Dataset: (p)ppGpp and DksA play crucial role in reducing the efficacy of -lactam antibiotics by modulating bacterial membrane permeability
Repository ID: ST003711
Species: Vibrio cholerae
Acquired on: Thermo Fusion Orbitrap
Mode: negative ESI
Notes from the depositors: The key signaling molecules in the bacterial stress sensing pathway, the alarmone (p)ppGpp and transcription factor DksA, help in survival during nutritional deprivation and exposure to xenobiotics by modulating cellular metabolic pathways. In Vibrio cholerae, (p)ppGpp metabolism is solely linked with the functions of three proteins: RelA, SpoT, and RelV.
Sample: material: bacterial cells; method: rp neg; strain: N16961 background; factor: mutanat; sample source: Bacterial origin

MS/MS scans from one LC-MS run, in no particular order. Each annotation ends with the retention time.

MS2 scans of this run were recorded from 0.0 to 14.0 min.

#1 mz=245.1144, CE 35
61.9880	10
102.0555	19	C4H8NO2- loss of C6H9NO3
115.0871	29	C5H11N2O- loss of C5H6O4
116.0714	100	C5H10NO2- loss of C5H7NO3
128.0350	46	C5H6NO3- loss of C5H11NO2
157.1342	31	C8H17N2O- loss of C2O4
183.1137	8	C9H15N2O2- loss of CH2O3
201.1240	37	C9H17N2O3- loss of CO2
227.1035	26	C10H15N2O4- loss of H2O
245.1142	50	C10H17N2O5- (precursor)
Annotation: [M-H]-, C10H18N2O5, CC(C)C(N)C(=O)NC(CCC(=O)O)C(=O)O, Val-Glu [level 2]. Retention 234 s.

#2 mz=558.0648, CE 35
78.9588	89	O3P-
96.9693	39	H2O4P-
134.0469	9	C5H4N5-
150.9798	6	C3H4O5P-
158.9250	21
211.0011	10	C5H8O7P-
272.9569	6	C5H7O9P2-
346.0555	100	C10H13N5O7P-
408.0114	6	C10H12N5O9P2- loss of C5H10O5
558.0640	65	C15H22N5O14P2- (precursor)
Annotation: Putatively Adenosine 5'-diphosphoribose (C15H23N5O14P2, [M-H]-): Nc1ncnc2c1ncn2C1OC(COP(=O)(O)OP(=O)(O)OCC2OC(O)C(O)C2O)C(O)C1O The isomer Nc1ncnc2c1ncn2C1OC(COP(=O)(O)OP(=O)(O)OCC(O)C(O)C(O)C=O)C(O)C1O fits about as well. Belongs to Nucleosides, nucleotides, and analogues > Purine nucleotides. Retention 49 s.

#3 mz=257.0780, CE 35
82.0295	24	C4H4NO- loss of C6H9NO5
127.0509	18	C5H7N2O2- loss of C5H6O4
128.0350	100	C5H6NO3- loss of C5H7NO3
138.9647	16
182.9547	15
210.9498	15
219.8452	30
221.8421	58
239.0674	29	C10H11N2O5- loss of H2O
257.0778	9	C10H13N2O6- (precursor)
Annotation: The ion is C10H13N2O6-. Class: Carboxylic acids and derivatives. Retention 177 s.

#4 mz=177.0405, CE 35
57.0342	6	C3H5O- loss of C3H4O5
59.0136	10	C2H3O2- acetate or sugar cross-ring ion
73.0290	2	C3H5O2- loss of C3H4O4
75.0083	3
85.0290	3	C4H5O2- loss of C2H4O4
87.0085	100	C3H3O3- loss of C3H6O3
105.0190	19
129.0190	10	C5H5O4- loss of CH4O2
141.8678	3
177.0408	2	C6H9O6- (precursor)
Annotation: Level 2: 2-keto-3-deoxy-d-gluconic acid | C6H10O6 | [M-H]- | O=C(O)C(=O)CC(O)C(O)CO. Retention 49 s.

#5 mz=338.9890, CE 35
78.9588	42	O3P-
96.9693	100	H2O4P-
123.8367	2
138.9796	5	C2H4O5P-
150.9796	4
158.9247	7
168.9901	3
176.9360	4
241.0115	11	C6H10O8P- loss of H3PO4
338.9884	9	C6H13O12P2- (precursor)
Annotation: C6H13O12P2-; most likely C6H14O12P2 as [M-H]-. No structure assigned. Retention 54 s.
Candidates for C6H14O12P2 [M-H]-, with the chance of each: Fosfructose, O=P(O)(O)OCC1OC(O)(COP(=O)(O)O)C(O)C1O (0.30) | 1,6-di-O-phosphono-fructose, O=C(COP(=O)(O)O)C(O)C(O)C(O)COP(=O)(O)O (0.14) | Fructose 2,6-bisphosphate, O=P(O)(O)OCC1OC(CO)(OP(=O)(O)O)C(O)C1O (0.13) | something else (0.43)

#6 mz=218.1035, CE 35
61.9879	4
71.0135	12	C3H3O2- loss of C6H13NO3
71.0499	37	C4H7O- loss of C5H9NO4
88.0401	100	C3H6NO2- loss of C6H10O3
99.0446	10	C5H7O2- loss of C4H9NO3
127.8697	9
128.8775	3
146.0819	55	C6H12NO3- loss of C3H4O2
154.9470	4
218.1026	14	C9H16NO5- (precursor)
Annotation: [M-H]-, C9H17NO5, CC(C)(CO)C(O)C(=O)NCCC(=O)O, pantothenic acid [level 2] A positional isomer or stereoisomer could give the same spectrum. Belongs to Organooxygen compounds. Retention 296 s.

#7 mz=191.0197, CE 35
57.0343	8	C3H5O- loss of C3H2O6
58.9587	8
67.0186	9	C4H3O- loss of C2H4O6
85.0292	30	C4H5O2- loss of C2H2O5
87.0085	51	C3H3O3- loss of C3H4O4
102.9485	18
111.0084	100	C5H3O3- loss of CH4O4
129.0190	5	C5H5O4- loss of CH2O3
146.9381	3
191.0195	5	C6H7O7- (precursor)
Annotation: [M-H]-, C6H8O7, O=C(O)CC(O)(CC(=O)O)C(=O)O, Citric acid [level 2] Regioisomers cannot be ruled out by MS2. Retention 94 s.

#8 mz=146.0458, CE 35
74.0245	2
84.0452	1
85.0292	1
102.0558	100	C4H8NO2- loss of CO2
128.0350	39	C5H6NO3- loss of H2O
146.0455	17	C5H8NO4- (precursor)
Annotation: The ion is C5H8NO4-. Class: Carboxylic acids and derivatives. Retention 43 s.

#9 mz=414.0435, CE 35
78.9587	92	O3P-
96.9693	28	H2O4P-
134.0469	30
150.9798	3
211.0010	9
346.0555	100	C10H13N5O7P- loss of CHNaO2
347.0586	6
368.0378	14	C10H12N5NaO7P- loss of CH2O2
369.0209	4
391.6917	3
Annotation: The ion is C11H14N5NaO9P-. Class: Purine nucleotides. This ion alone may not settle the call. Retention 73 s.

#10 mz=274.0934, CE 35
58.0295	9	C2H4NO-
71.0135	7	C3H3O2-
89.0241	100	C3H5O3- loss of C8H11NO4
96.0450	3
100.0400	12	C4H6NO2- loss of C7H10O5
112.0401	3
142.0503	3
202.0715	5	C8H12NO5- loss of C3H4O2
232.0825	7	C9H14NO6- loss of C2H2O
274.0931	69	C11H16NO7- (precursor)
Annotation: C11H16NO7-; most likely C11H17NO7 as [M-H]-. No structure assigned. Retention 264 s.
Candidates for C11H17NO7 [M-H]-, with the chance of each: CC(O)=NC1C2OCC(O2)C(O)C1OC(C)C(=O)O (0.43) | CC(=O)NC1C2COC(O2)C(O)C1OC(C)C(=O)O (0.06) | something else (0.51)

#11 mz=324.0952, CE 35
107.0360	5	C4H3N4-
108.0200	7	C4H2N3O-
133.0153	34
134.0357	4	C6H4N3O- loss of C6H10N2O5
150.0418	100	C5H4N5O- loss of C7H10O5
164.0575	13	C6H6N5O- loss of C6H8O5
192.0524	21	C7H6N5O2- loss of C5H8O4
204.0522	4	C8H6N5O2- loss of C4H8O4
282.0842	10	C10H12N5O5- loss of C2H2O
324.0948	8	C12H14N5O6- (precursor)
Annotation: The ion is C12H14N5O6-. Class: Purine nucleosides. Retention 308 s.

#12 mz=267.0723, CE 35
59.0135	100	C2H3O2-
61.0844	7
71.0134	23	C3H3O2- loss of C6H12O7
73.0292	94	C3H5O2- loss of C6H10O7
83.0131	10	C4H3O2- loss of C5H12O7
85.0291	8	C4H5O2- loss of C5H10O7
101.0239	35	C4H5O3- loss of C5H10O6
113.0240	18	C5H5O3- loss of C4H10O6
195.0013	7
221.8420	41
Annotation: The ion is C9H15O9-. Retention 75 s.

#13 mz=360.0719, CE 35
73.0452	10
89.9463	11
133.0151	23
150.0418	100	C5H4N5O-
164.0578	17	C6H6N5O- loss of C6H9ClO5
192.0520	16
204.0517	10
265.7867	11
324.0949	67	C12H14N5O6- loss of HCl
333.2790	11
Annotation: C12H15ClN5O6-; most likely C12H15N5O6 as [M+Cl]-. No structure assigned. Class: Purine nucleosides. Retention 310 s.
Candidates for C12H15N5O6 [M+Cl]-, with the chance of each: CC(=O)OCC1OC(n2cnc3c(=O)[nH]c(N)nc32)C(O)C1O (0.18) | CC(=O)Nc1nc2c(ncn2C2OC(CO)C(O)C2O)c(=O)[nH]1 (0.06) | something else (0.76)

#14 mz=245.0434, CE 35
78.9587	100	O3P- loss of C6H14O5
96.9691	16	H2O4P- loss of C6H12O4
101.0239	11	C4H5O3- loss of C2H9O5P
103.0586	6
122.1038	6
147.0488	13
152.9956	60	C3H6O5P- loss of C3H8O3
171.0061	28	C3H8O6P- loss of C3H6O2
209.0658	8
245.0427	45	C6H14O8P- (precursor)
Annotation: The ion is C6H14O8P-. Retention 47 s.

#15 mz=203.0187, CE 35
50.9804	6
83.1067	7
92.0251	52	C4H2N3- loss of C2H2NNaO3
135.0309	100	C5H3N4O- loss of CHNaO2
Annotation: C6H4N4NaO3-; most likely C5H4N4O as [M-H+HCOONa]-. No structure assigned. Class: Imidazopyrimidines. This ion alone may not settle the call. Retention 107 s.

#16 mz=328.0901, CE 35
107.0358	2
108.0200	5	C4H2N3O-
126.0303	2
133.0152	19
150.0418	100	C5H4N5O- loss of C6H10O6
151.0451	1
282.0841	49	C10H12N5O5- loss of CH2O2
283.0868	1
Annotation: The ion is C11H14N5O7-. Class: Purine nucleosides. Retention 238 s.

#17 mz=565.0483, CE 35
78.9587	63	O3P-
96.9693	44	H2O4P-
138.9794	7	C2H4O5P-
158.9250	15
211.0008	8	C5H8O7P-
241.0121	16	C6H10O8P-
272.9564	7	C5H7O9P2-
323.0282	100	C9H12N2O9P-
384.9839	7	C9H11N2O11P2- loss of C6H12O6
565.0470	49	C15H23N2O17P2- (precursor)
Annotation: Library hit: Uridine diphosphate glucose; C15H24N2O17P2; [M-H]-; O=c1nc(O)ccn1C1OC(COP(=O)(O)OP(=O)(O)OC2OC(CO)C(O)C(O)C2O)C(O)C1O. Stereochemistry is not determined. Retention 49 s.

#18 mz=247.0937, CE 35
74.0242	54	C2H4NO2- glycinate
82.0294	31	C4H4NO- loss of C5H11NO5
85.0403	17	C3H5N2O- loss of C6H10O5
96.9691	12
118.0503	20	C4H8NO3- loss of C5H7NO3
121.8587	12
141.0664	85	C6H9N2O2- loss of C3H6O4
146.0454	21	C5H8NO4- loss of C4H7NO2
185.0565	100	C7H9N2O4- loss of C2H6O2
185.0922	14	C8H13N2O3- loss of CH2O3
Annotation: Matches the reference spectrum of Glu-Thr. Formula C9H16N2O6, ion [M-H]-, structure CC(O)C(NC(=O)C(N)CCC(=O)O)C(=O)O. Belongs to Organic acids and derivatives > Carboxylic acids and derivatives. Retention 73 s.

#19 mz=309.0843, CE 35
92.0250	12	C4H2N3-
134.0232	7
135.0309	98	C5H3N4O- loss of C7H10O5
149.0465	65	C6H5N4O- loss of C6H8O5
177.0415	100	C7H5N4O2- loss of C5H8O4
203.0576	5	C9H7N4O2- loss of C3H6O4
231.0523	5	C10H7N4O3- loss of C2H6O3
249.0628	4	C10H9N4O4- loss of C2H4O2
267.0731	11	C10H11N4O5- loss of C2H2O
309.0840	9	C12H13N4O6- (precursor)
Annotation: C12H13N4O6-; most likely C12H14N4O6 as [M-H]-. No structure assigned. Retention 313 s.
Candidates for C12H14N4O6 [M-H]-, with the chance of each: CC(=O)OCC1OC(n2cnc3c(=O)[nH]cnc32)C(O)C1O (0.22) | something else (0.78)

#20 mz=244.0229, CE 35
51.0673	2
78.9587	34	O3P- loss of C5H11NO5
86.1216	2
96.9595	5
96.9694	35	H2O4P- loss of C5H9NO4
102.0558	54	C4H8NO2- loss of CH3O6P
119.0163	2
128.0349	36	C5H6NO3- loss of H5O5P
141.8957	2
146.0455	100	C5H8NO4- loss of H3PO4
Annotation: Ion formula probably C5H11NO8P-. Retention 46 s.

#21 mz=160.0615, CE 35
61.9879	100
71.0380	28
92.9276	35
116.0711	54	C5H10NO2- loss of CO2
142.0504	32	C6H8NO3- loss of H2O
160.0612	39	C6H10NO4- (precursor)
Annotation: The ion is C6H10NO4-. Retention 52 s.

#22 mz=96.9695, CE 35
78.9587	100	O3P- loss of H2O
79.9570	2
96.9693	6	H2O4P- (precursor)
Annotation: The ion is H2O4P-. May be an in-source fragment. Retention 44 s.

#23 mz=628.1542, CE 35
78.9588	82	O3P-
96.9693	37	H2O4P-
134.0469	9	C5H4N5-
158.9250	18
176.9357	8
211.0009	5	C5H8O7P-
272.9568	8	C5H7O9P2-
346.0555	100
408.0110	7
628.1537	42	C19H32N7O13P2- (precursor)
Annotation: C19H32N7O13P2-; most likely C19H33N7O13P2 as [M-H]-. No structure assigned. Class: Purine nucleotides. Retention 50 s.

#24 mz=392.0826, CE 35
119.9467	6
133.0150	16
134.0356	6	C6H4N3O-
150.0418	100	C5H4N5O-
164.0574	23	C6H6N5O-
192.0524	41	C7H6N5O2-
204.0522	13	C8H6N5O2- loss of C5H9NaO6
282.0840	23	C10H12N5O5- loss of C3H3NaO3
324.0947	79	C12H14N5O6- loss of CHNaO2
325.0971	6
Annotation: The ion is C13H15N5NaO8-. This ion alone may not settle the call. Retention 310 s.

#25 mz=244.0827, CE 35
61.9881	88
93.8682	13
102.0558	99	C4H8NO2- loss of C6H6O4
115.0396	39	C5H7O3- loss of C5H7NO3
128.0348	100	C5H6NO3- loss of C5H8O3
146.0455	34	C5H8NO4- loss of C5H6O2
146.9604	18
184.9182	14
Annotation: The ion is C10H14NO6-. Class: Carboxylic acids and derivatives. Retention 257 s.

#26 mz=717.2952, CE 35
88.0398	9	C3H6NO2-
128.0348	15	C5H6NO3-
129.0663	7	C5H9N2O2-
238.1192	10	C11H16N3O3-
282.1086	12	C12H16N3O5-
371.1572	17	C15H23N4O7-
389.1676	6	C15H25N4O8-
457.1933	11
699.2823	8	C29H43N6O14- loss of H2O
717.2943	100	C29H45N6O15- (precursor)
Annotation: C29H45N6O15-; most likely C29H46N6O15 as [M-H]-. No structure assigned. Class: Carboxylic acids and derivatives. Retention 311 s.

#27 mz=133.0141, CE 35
59.0134	4
71.0135	96	C3H3O2- loss of CH2O3
72.9928	26	C2HO3- loss of C2H4O2
78.9587	16
87.0083	3
89.0241	9	C3H5O3- loss of CO2
96.9693	16
115.0033	100	C4H3O4- loss of H2O
133.0139	24	C4H5O5- (precursor)
Annotation: The ion is C4H5O5-. Retention 53 s.

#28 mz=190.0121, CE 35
57.9617	6
58.9586	5
61.9880	16
78.0344	15	C5H4N- loss of C2HNaO4
101.9515	8
102.9485	18
122.0244	100	C6H4NO2- loss of CHNaO2
127.8699	5
143.8648	42
161.8752	14
Annotation: The ion is C7H5NNaO4-. This ion alone may not settle the call. Retention 84 s.

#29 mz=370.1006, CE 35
108.0198	5	C4H2N3O-
133.0152	20
134.0357	4
150.0418	100	C5H4N5O-
164.0574	14	C6H6N5O-
192.0523	24	C7H6N5O2- loss of C6H10O6
204.0526	3
264.0740	3
282.0842	10	C10H12N5O5- loss of C3H4O3
324.0945	47	C12H14N5O6- loss of CH2O2
Annotation: The ion is C13H16N5O8-. Retention 310 s.

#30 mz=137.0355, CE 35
66.0344	11	C4H4N- loss of C2HNO2
67.0053	8
77.1058	6
83.9341	7
87.8751	8
93.0343	14
93.0455	100	C5H5N2- loss of CO2
Annotation: C6H5N2O2-; most likely C6H6N2O2 as [M-H]-. No structure assigned. Retention 80 s.
Candidates for C6H6N2O2 [M-H]-, with the chance of each: Urocanic acid, O=C(O)C=Cc1cnc[nH]1 (0.11) | 2-aminonicotinic acid, Nc1ncccc1C(=O)O (0.08) | something else (0.81)

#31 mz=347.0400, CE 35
78.9587	100	O3P- metaphosphate
92.0251	2	C4H2N3-
96.9693	36	H2O4P- dihydrogen phosphate
134.0468	6
135.0309	12	C5H3N4O-
135.0501	2
138.9800	2	C2H4O5P-
150.9799	4	C3H4O5P- loss of C7H8N4O3
211.0011	3	C5H8O7P- loss of C5H4N4O
347.0394	13	C10H12N4O8P- (precursor)
Annotation: Neutral formula C10H13N4O8P ([M-H]-); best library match Inosine-5'-monophosphate, SMILES OP(=O)(O)OCC1OC(n2cnc3c(=O)[nH]cnc32)C(O)C1O. Retention 68 s.

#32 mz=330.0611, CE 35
78.9587	100	O3P- metaphosphate
89.0742	2
96.9693	29	H2O4P- dihydrogen phosphate
100.0044	2
123.9058	2
134.0468	61	C5H4N5- deprotonated adenine
176.9950	13	C5H6O5P- loss of C5H7N5O
195.0061	29	C5H8O6P- loss of C5H5N5
237.8557	2
330.0607	19	C10H13N5O6P- (precursor)
Annotation: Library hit: Deoxyadenosine monophosphate; C10H14N5O6P; [M-H]-; Nc1ncnc2c1ncn2C1CC(O)C(COP(=O)(O)O)O1. Retention 124 s.

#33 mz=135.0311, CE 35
65.0142	23	C3HN2- loss of C2H2N2O
66.0095	9
89.0239	4
92.0251	100	C4H2N3- loss of HNCO
92.8869	1
101.0864	1
120.9770	1
130.0918	1
133.0150	1
135.0309	57	C5H3N4O- (precursor)
Annotation: The ion is C5H3N4O-. Class: Imidazopyrimidines. Retention 103 s.
